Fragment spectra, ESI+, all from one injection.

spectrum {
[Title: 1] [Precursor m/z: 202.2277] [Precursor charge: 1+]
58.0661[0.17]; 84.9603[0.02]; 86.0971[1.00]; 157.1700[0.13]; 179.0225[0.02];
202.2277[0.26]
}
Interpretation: The ion is C11H28N3+. Likely class: Organonitrogen compounds. (p = 1.00). RT 240 s.
Fragment ions: 58.0661 C3H8N+; 86.0971 C5H12N+; 157.1700 C9H21N2+ loss of C2H7N; 202.2277 C11H28N3+ precursor
Chance of each structure for C11H27N3 [M+H]+: 2,6,10-Trimethyl-2,6,10-triazaundecane, CN(C)CCCN(C)CCCN(C)C (0.51); none of these (0.49)

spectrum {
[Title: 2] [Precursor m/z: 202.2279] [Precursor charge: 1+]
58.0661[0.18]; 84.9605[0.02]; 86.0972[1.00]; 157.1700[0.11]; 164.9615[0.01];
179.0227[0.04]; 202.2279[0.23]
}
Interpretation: The ion is C11H28N3+. Likely class: Organonitrogen compounds. (p = 1.00). RT 243 s.
Fragment ions: 58.0661 C3H8N+; 86.0972 C5H12N+; 157.1700 C9H21N2+ loss of C2H7N; 202.2279 C11H28N3+ precursor
Chance of each structure for C11H27N3 [M+H]+: 2,6,10-Trimethyl-2,6,10-triazaundecane, CN(C)CCCN(C)CCCN(C)C (0.51); none of these (0.49)

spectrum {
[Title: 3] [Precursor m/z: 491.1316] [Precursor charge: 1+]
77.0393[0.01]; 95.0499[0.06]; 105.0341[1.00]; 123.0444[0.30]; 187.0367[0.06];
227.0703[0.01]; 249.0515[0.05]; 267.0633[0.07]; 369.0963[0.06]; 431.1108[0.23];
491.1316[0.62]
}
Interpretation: Ion C25H24NaO9+, likely [M+Na]+ of C25H24O9; structure open. Likely class: Carboxylic acids and derivatives. (p = 0.90). RT 244 s.
Fragment ions: 95.0499 C6H7O+; 105.0341 C7H5O+; 123.0444 C7H7O2+; 187.0367 C9H8NaO3+; 267.0633 C14H12NaO4+; 431.1108 C23H20NaO7+ loss of C2H4O2; 491.1316 C25H24NaO9+ precursor
Chance of each structure for C25H24O9 [M+Na]+: cleistenediol F, CC(=O)OC1C=CC(OC(=O)c2ccccc2)C(O)(COC(=O)c2ccccc2)C1OC(C)=O (0.11); CC(=O)OCC1(O)C(OC(C)=O)C=CC(OC(=O)c2ccccc2)C1OC(=O)c1ccccc1 (0.09); CC(=O)OC1C=CC(OC(=O)c2ccccc2)C(OC(C)=O)C1(O)COC(=O)c1ccccc1 (0.06); CC(=O)OC1C=C(COC(=O)c2ccccc2)C(OC(C)=O)C(OC(=O)c2ccccc2)C1O (in silico) (0.05); none of these (0.69)

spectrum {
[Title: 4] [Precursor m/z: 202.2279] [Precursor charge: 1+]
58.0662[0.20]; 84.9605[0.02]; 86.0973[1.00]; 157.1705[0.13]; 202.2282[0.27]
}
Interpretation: The ion is C11H28N3+. Likely class: Organonitrogen compounds. (p = 1.00). RT 246 s.
Fragment ions: 58.0662 C3H8N+; 86.0973 C5H12N+; 157.1705 C9H21N2+ loss of C2H7N; 202.2282 C11H28N3+ precursor
Chance of each structure for C11H27N3 [M+H]+: 2,6,10-Trimethyl-2,6,10-triazaundecane, CN(C)CCCN(C)CCCN(C)C (0.51); none of these (0.49)

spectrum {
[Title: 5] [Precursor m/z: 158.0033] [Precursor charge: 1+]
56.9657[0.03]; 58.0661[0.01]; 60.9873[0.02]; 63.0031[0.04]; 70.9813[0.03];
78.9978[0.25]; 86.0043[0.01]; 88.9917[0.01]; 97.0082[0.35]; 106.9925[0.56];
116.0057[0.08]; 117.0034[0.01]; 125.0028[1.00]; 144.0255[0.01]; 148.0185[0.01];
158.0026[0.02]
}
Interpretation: No confident match or formula. RT 247 s.

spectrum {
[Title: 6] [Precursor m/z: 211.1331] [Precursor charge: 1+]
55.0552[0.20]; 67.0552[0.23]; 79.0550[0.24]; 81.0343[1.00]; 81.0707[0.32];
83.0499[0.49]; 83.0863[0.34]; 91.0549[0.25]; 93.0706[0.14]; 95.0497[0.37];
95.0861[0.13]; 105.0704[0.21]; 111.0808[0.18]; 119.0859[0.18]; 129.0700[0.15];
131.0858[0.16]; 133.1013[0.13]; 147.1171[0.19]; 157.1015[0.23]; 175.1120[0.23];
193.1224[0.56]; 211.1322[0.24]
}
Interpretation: The ion is C12H19O3+. (p = 1.00). RT 248 s.
Fragment ions: 55.0552 C4H7+; 67.0552 C5H7+; 79.0550 C6H7+; 81.0343 C5H5O+; 81.0707 C6H9+; 83.0499 C5H7O+; 83.0863 C6H11+; 91.0549 C7H7+; 93.0706 C7H9+; 95.0497 C6H7O+; 95.0861 C7H11+; 105.0704 C8H9+; 111.0808 C7H11O+; 119.0859 C9H11+ loss of C3H8O3; 129.0700 C10H9+ loss of C2H10O3; 131.0858 C10H11+ loss of C2H8O3; 133.1013 C10H13+ loss of C2H6O3; 147.1171 C11H15+ loss of CH2O2 + H2O; 157.1015 C12H13+ loss of 3 H2O; 175.1120 C12H15O+ loss of 2 H2O; 193.1224 C12H17O2+ loss of H2O; 211.1322 C12H19O3+ precursor

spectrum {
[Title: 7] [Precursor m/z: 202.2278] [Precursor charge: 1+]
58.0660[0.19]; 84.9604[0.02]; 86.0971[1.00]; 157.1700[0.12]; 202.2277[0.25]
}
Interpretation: The ion is C11H28N3+. Likely class: Organonitrogen compounds. (p = 1.00). RT 248 s.
Fragment ions: 58.0660 C3H8N+; 86.0971 C5H12N+; 157.1700 C9H21N2+ loss of C2H7N; 202.2277 C11H28N3+ precursor
Chance of each structure for C11H27N3 [M+H]+: 2,6,10-Trimethyl-2,6,10-triazaundecane, CN(C)CCCN(C)CCCN(C)C (0.51); none of these (0.49)

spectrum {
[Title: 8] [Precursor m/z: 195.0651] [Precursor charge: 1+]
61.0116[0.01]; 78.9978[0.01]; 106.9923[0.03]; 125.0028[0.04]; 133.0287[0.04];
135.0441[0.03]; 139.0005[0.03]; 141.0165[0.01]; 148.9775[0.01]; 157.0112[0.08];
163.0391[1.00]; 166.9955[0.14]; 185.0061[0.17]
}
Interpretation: The ion is C10H11O4+. Likely class: Benzene and substituted derivatives. May be an in-source fragment. (p = 1.00). RT 249 s.
Fragment ions: 133.0287 C8H5O2+ loss of C2H6O2; 163.0391 C9H7O3+ loss of CH4O

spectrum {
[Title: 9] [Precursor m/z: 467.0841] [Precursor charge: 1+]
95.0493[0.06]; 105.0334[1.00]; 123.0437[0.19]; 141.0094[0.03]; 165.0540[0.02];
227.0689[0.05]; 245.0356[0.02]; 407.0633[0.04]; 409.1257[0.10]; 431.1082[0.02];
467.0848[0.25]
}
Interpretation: Ion C23H21ClNaO7+, likely [M+Na]+ of C23H21ClO7; structure open. Likely class: Benzene and substituted derivatives. (p = 0.93). RT 254 s.
Fragment ions: 95.0493 C6H7O+; 105.0334 C7H5O+; 123.0437 C7H7O2+; 467.0848 C23H21ClNaO7+ precursor
Chance of each structure for C23H21ClO7 [M+Na]+: CC(=O)OC1C(COC(=O)c2ccccc2)=CC(Cl)C(O)C1OC(=O)c1ccccc1 (0.16); CC(=O)OC1C(OC(=O)c2ccccc2)C=CC(Cl)C1(O)COC(=O)c1ccccc1 (in silico) (0.12); CC(=O)OC1C=CC(Cl)C(O)(COC(=O)c2ccccc2)C1OC(=O)c1ccccc1 (in silico) (0.06); none of these (0.66)

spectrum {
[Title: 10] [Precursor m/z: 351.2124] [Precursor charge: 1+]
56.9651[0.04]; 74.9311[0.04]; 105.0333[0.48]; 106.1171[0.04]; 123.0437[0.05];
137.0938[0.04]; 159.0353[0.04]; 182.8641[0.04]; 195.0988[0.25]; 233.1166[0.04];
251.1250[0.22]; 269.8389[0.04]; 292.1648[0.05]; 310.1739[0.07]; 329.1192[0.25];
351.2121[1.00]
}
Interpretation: Not annotated. RT 256 s.

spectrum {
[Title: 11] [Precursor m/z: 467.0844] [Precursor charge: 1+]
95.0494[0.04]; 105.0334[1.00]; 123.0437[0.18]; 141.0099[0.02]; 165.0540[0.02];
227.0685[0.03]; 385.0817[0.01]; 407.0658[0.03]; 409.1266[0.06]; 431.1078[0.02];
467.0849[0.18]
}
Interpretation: Ion C23H21ClNaO7+, likely [M+Na]+ of C23H21ClO7; structure open. Likely class: Benzene and substituted derivatives. (p = 0.93). RT 257 s.
Fragment ions: 95.0494 C6H7O+; 105.0334 C7H5O+; 123.0437 C7H7O2+; 467.0849 C23H21ClNaO7+ precursor
Chance of each structure for C23H21ClO7 [M+Na]+: CC(=O)OC1C(COC(=O)c2ccccc2)=CC(Cl)C(O)C1OC(=O)c1ccccc1 (0.16); CC(=O)OC1C(OC(=O)c2ccccc2)C=CC(Cl)C1(O)COC(=O)c1ccccc1 (in silico) (0.12); CC(=O)OC1C=CC(Cl)C(O)(COC(=O)c2ccccc2)C1OC(=O)c1ccccc1 (in silico) (0.06); none of these (0.66)

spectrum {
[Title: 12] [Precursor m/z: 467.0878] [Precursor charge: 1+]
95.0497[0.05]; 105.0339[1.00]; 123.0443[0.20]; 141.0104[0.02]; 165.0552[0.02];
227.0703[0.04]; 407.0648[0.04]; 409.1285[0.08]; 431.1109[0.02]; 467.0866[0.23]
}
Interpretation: Ion C23H21ClNaO7+, likely [M+Na]+ of C23H21ClO7; structure open. Likely class: Benzene and substituted derivatives. (p = 0.93). RT 259 s.
Fragment ions: 95.0497 C6H7O+; 105.0339 C7H5O+; 123.0443 C7H7O2+; 227.0703 C14H11O3+; 409.1285 C23H21O7+ loss of ClNa; 467.0866 C23H21ClNaO7+ precursor
Chance of each structure for C23H21ClO7 [M+Na]+: CC(=O)OC1C(COC(=O)c2ccccc2)=CC(Cl)C(O)C1OC(=O)c1ccccc1 (0.16); CC(=O)OC1C(OC(=O)c2ccccc2)C=CC(Cl)C1(O)COC(=O)c1ccccc1 (in silico) (0.12); CC(=O)OC1C=CC(Cl)C(O)(COC(=O)c2ccccc2)C1OC(=O)c1ccccc1 (in silico) (0.06); none of these (0.66)

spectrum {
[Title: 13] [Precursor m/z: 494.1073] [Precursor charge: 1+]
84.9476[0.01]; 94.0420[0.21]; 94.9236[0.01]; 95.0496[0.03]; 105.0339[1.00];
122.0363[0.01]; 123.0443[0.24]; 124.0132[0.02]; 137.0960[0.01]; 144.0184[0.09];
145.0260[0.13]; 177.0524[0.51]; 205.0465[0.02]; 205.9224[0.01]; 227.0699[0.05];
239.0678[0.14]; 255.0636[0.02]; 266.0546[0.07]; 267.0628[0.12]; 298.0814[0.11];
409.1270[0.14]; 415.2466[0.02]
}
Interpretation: Not annotated. RT 261 s.

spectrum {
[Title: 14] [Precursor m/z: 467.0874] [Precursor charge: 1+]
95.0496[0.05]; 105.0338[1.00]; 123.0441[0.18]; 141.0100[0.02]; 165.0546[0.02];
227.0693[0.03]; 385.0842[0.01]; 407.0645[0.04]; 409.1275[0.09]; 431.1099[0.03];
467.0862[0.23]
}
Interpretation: Ion C23H21ClNaO7+, likely [M+Na]+ of C23H21ClO7; structure open. Likely class: Benzene and substituted derivatives. (p = 0.93). RT 262 s.
Fragment ions: 95.0496 C6H7O+; 105.0338 C7H5O+; 123.0441 C7H7O2+; 467.0862 C23H21ClNaO7+ precursor
Chance of each structure for C23H21ClO7 [M+Na]+: CC(=O)OC1C(COC(=O)c2ccccc2)=CC(Cl)C(O)C1OC(=O)c1ccccc1 (0.16); CC(=O)OC1C(OC(=O)c2ccccc2)C=CC(Cl)C1(O)COC(=O)c1ccccc1 (in silico) (0.12); CC(=O)OC1C=CC(Cl)C(O)(COC(=O)c2ccccc2)C1OC(=O)c1ccccc1 (in silico) (0.06); none of these (0.66)

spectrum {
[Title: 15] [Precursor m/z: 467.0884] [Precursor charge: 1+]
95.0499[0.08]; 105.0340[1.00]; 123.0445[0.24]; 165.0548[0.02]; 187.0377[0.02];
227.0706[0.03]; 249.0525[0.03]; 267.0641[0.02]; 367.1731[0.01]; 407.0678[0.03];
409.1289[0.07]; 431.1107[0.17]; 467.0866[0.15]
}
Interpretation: Ion C23H21ClNaO7+, likely [M+Na]+ of C23H21ClO7; structure open. Likely class: Benzene and substituted derivatives. (p = 0.93). RT 265 s.
Fragment ions: 95.0499 C6H7O+; 105.0340 C7H5O+; 123.0445 C7H7O2+; 409.1289 C23H21O7+ loss of ClNa; 431.1107 C23H20NaO7+ loss of HCl; 467.0866 C23H21ClNaO7+ precursor
Chance of each structure for C23H21ClO7 [M+Na]+: CC(=O)OC1C(COC(=O)c2ccccc2)=CC(Cl)C(O)C1OC(=O)c1ccccc1 (0.16); CC(=O)OC1C(OC(=O)c2ccccc2)C=CC(Cl)C1(O)COC(=O)c1ccccc1 (in silico) (0.12); CC(=O)OC1C=CC(Cl)C(O)(COC(=O)c2ccccc2)C1OC(=O)c1ccccc1 (in silico) (0.06); none of these (0.66)

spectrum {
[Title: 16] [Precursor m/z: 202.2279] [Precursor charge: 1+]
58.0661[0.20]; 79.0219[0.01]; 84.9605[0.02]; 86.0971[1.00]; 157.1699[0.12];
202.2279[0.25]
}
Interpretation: The ion is C11H28N3+. Likely class: Organonitrogen compounds. (p = 1.00). RT 266 s.
Fragment ions: 58.0661 C3H8N+; 86.0971 C5H12N+; 157.1699 C9H21N2+ loss of C2H7N; 202.2279 C11H28N3+ precursor
Chance of each structure for C11H27N3 [M+H]+: 2,6,10-Trimethyl-2,6,10-triazaundecane, CN(C)CCCN(C)CCCN(C)C (0.51); none of these (0.49)

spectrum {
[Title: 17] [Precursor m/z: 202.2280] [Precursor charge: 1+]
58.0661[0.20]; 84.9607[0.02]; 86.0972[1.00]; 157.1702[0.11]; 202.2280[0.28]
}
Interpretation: The ion is C11H28N3+. Likely class: Organonitrogen compounds. (p = 1.00). RT 269 s.
Fragment ions: 58.0661 C3H8N+; 86.0972 C5H12N+; 157.1702 C9H21N2+ loss of C2H7N; 202.2280 C11H28N3+ precursor
Chance of each structure for C11H27N3 [M+H]+: 2,6,10-Trimethyl-2,6,10-triazaundecane, CN(C)CCCN(C)CCCN(C)C (0.51); none of these (0.49)

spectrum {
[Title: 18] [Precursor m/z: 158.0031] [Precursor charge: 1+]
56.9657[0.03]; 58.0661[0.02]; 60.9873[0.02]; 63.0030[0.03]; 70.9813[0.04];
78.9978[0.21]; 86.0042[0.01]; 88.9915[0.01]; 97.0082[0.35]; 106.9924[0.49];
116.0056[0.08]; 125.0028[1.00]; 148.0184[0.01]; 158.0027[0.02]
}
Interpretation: No annotation. RT 270 s.

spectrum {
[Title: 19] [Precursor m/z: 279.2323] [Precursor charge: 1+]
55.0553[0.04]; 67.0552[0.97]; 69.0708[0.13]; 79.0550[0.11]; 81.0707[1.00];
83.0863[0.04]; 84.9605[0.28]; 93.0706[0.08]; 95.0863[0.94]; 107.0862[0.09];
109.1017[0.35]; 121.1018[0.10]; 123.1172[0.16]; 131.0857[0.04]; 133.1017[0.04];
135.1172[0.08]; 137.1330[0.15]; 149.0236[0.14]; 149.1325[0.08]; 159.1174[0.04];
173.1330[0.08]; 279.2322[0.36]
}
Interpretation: The ion is C18H31O2+. Likely class: Fatty Acyls. (p = 1.00). RT 271 s.
Fragment ions: 55.0553 C4H7+; 67.0552 C5H7+; 69.0708 C5H9+; 79.0550 C6H7+; 81.0707 C6H9+; 93.0706 C7H9+; 95.0863 C7H11+; 107.0862 C8H11+; 109.1017 C8H13+; 121.1018 C9H13+; 123.1172 C9H15+; 131.0857 C10H11+; 135.1172 C10H15+; 137.1330 C10H17+; 149.1325 C11H17+; 279.2322 C18H31O2+ precursor

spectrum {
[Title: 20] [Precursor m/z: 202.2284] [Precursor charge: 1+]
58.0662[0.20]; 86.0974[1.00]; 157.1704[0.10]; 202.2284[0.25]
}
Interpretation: The ion is C11H28N3+. Likely class: Organonitrogen compounds. (p = 1.00). RT 272 s.
Fragment ions: 58.0662 C3H8N+; 86.0974 C5H12N+; 157.1704 C9H21N2+ loss of C2H7N; 202.2284 C11H28N3+ precursor
Chance of each structure for C11H27N3 [M+H]+: 2,6,10-Trimethyl-2,6,10-triazaundecane, CN(C)CCCN(C)CCCN(C)C (0.51); none of these (0.49)

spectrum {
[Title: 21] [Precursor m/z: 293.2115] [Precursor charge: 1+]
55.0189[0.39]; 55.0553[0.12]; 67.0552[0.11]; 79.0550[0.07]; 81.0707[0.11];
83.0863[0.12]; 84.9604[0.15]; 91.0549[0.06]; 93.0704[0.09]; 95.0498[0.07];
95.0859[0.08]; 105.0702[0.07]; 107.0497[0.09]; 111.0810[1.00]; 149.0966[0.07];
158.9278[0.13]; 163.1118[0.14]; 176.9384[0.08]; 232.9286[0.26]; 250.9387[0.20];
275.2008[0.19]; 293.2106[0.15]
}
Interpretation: The ion is C18H29O3+. (p = 1.00). RT 273 s.
Fragment ions: 55.0189 C3H3O+; 55.0553 C4H7+; 67.0552 C5H7+; 79.0550 C6H7+; 81.0707 C6H9+; 83.0863 C6H11+; 91.0549 C7H7+; 93.0704 C7H9+; 95.0498 C6H7O+; 95.0859 C7H11+; 105.0702 C8H9+; 107.0497 C7H7O+; 111.0810 C7H11O+; 149.0966 C10H13O+; 163.1118 C11H15O+; 275.2008 C18H27O2+ loss of H2O; 293.2106 C18H29O3+ precursor

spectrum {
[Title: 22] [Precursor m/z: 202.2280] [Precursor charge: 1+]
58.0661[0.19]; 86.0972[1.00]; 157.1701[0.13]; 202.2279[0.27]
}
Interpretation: The ion is C11H28N3+. Likely class: Organonitrogen compounds. (p = 1.00). RT 274 s.
Fragment ions: 58.0661 C3H8N+; 86.0972 C5H12N+; 157.1701 C9H21N2+ loss of C2H7N; 202.2279 C11H28N3+ precursor
Chance of each structure for C11H27N3 [M+H]+: 2,6,10-Trimethyl-2,6,10-triazaundecane, CN(C)CCCN(C)CCCN(C)C (0.51); none of these (0.49)

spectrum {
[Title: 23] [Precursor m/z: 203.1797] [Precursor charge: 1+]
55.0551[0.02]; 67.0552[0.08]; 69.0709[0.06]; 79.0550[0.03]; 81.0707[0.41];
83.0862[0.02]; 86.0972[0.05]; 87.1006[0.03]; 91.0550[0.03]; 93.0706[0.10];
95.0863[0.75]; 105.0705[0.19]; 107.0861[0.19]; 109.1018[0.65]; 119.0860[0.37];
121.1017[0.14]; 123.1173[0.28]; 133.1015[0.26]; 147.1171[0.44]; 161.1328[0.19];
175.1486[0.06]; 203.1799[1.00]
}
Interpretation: The ion is C15H23+. (p = 1.00). RT 276 s.
Fragment ions: 67.0552 C5H7+; 69.0709 C5H9+; 81.0707 C6H9+; 91.0550 C7H7+; 93.0706 C7H9+; 95.0863 C7H11+; 105.0705 C8H9+ loss of C7H14; 107.0861 C8H11+ loss of C7H12; 109.1018 C8H13+ loss of C7H10; 119.0860 C9H11+ loss of C6H12; 121.1017 C9H13+ loss of C6H10; 123.1173 C9H15+ loss of C6H8; 133.1015 C10H13+ loss of C5H10; 147.1171 C11H15+ loss of C4H8; 161.1328 C12H17+ loss of C3H6; 175.1486 C13H19+ loss of C2H4; 203.1799 C15H23+ precursor

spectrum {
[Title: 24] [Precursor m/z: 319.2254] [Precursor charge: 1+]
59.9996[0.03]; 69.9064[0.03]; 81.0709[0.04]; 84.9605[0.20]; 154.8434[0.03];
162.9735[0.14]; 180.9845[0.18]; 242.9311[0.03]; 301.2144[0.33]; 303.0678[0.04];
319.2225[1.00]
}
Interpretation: Unassigned. RT 277 s.

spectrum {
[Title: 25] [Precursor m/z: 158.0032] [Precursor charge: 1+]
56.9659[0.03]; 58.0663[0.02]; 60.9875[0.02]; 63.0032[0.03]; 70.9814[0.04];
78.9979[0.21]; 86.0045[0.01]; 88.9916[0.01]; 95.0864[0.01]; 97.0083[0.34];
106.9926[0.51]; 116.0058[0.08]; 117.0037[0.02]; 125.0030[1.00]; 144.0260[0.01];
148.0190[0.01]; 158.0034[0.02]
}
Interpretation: No confident match or formula. RT 278 s.

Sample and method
Species: Croton meridionalis
Instrument: Q Exactive
Extract: ethyl acetate (100%)
Material: leaves
Method: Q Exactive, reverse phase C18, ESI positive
Study: sdiv ecometabolomics toydataset
Keywords: ecometabolomics
Accession: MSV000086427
